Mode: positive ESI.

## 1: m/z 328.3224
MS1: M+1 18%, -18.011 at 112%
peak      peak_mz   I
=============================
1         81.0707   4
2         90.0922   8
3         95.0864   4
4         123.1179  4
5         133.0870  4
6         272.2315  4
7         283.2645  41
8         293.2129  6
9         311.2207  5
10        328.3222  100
Ion formula C20H42NO2+; adduct and structure open. Estimated probability 0.99. Observed at 4.7 min. Collision energy 25.
Peak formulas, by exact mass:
- 328.3222 precursor
- 283.2645 C18H35O2+ (C2H7N lost)
- 123.1179 C9H15+
- 95.0864 C7H11+
- 90.0922 C4H12NO+
- 81.0707 C6H9+
Structure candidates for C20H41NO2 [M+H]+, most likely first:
- 2-(dimethylamino)ethyl hexadecanoate, CCCCCCCCCCCCCCCC(=O)OCCN(C)C, p=25%
- 1-(dimethylamino)ethyl hexadecanoate, CCCCCCCCCCCCCCCC(=O)OC(C)N(C)C, p=7%
- N-ethyl-N-(2-hydroxyethyl)hexadecanamide, CCCCCCCCCCCCCCCC(=O)N(CC)CCO, p=6%
- something else, p=62%

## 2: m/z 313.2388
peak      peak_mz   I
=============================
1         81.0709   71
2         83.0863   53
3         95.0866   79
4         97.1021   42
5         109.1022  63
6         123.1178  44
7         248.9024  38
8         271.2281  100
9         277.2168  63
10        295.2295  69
Ion formula C18H33O4+; adduct and structure open. Estimated probability 0.98. Observed at 4.7 min. Collision energy 25.
Peak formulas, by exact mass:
- 295.2295 C18H31O3+ (H2O lost)
- 271.2281 C16H31O3+ (C2H2O lost)
- 123.1178 C9H15+
- 109.1022 C8H13+
- 97.1021 C7H13+
- 95.0866 C7H11+
- 83.0863 C6H11+
- 81.0709 C6H9+

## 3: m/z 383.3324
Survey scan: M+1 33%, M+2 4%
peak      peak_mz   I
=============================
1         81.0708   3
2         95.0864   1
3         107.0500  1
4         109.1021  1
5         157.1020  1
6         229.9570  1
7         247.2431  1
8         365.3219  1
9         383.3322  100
Ion formula C27H43O+; adduct and structure open. Estimated probability 1.00. Observed at 4.7 min. Collision energy 25.
Peak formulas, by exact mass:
- 383.3322 precursor
- 365.3219 C27H41+ (H2O lost)
- 247.2431 C18H31+
- 157.1020 C12H13+
- 109.1021 C8H13+
- 107.0500 C7H7O+
- 95.0864 C7H11+
- 81.0708 C6H9+

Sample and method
Source: Mus musculus
Mass spectrometer: Thermo Q Exactive Plus Orbitrap
Study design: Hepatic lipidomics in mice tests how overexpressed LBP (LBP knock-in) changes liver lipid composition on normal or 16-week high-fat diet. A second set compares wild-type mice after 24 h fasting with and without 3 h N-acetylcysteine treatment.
Time: 16 weeks
Treatment: high-fat diet
Material: liver
Genotype: LBP overexpression knock-in (LBP KI/KI)
Method: positive mode, reversed phase C18
Project: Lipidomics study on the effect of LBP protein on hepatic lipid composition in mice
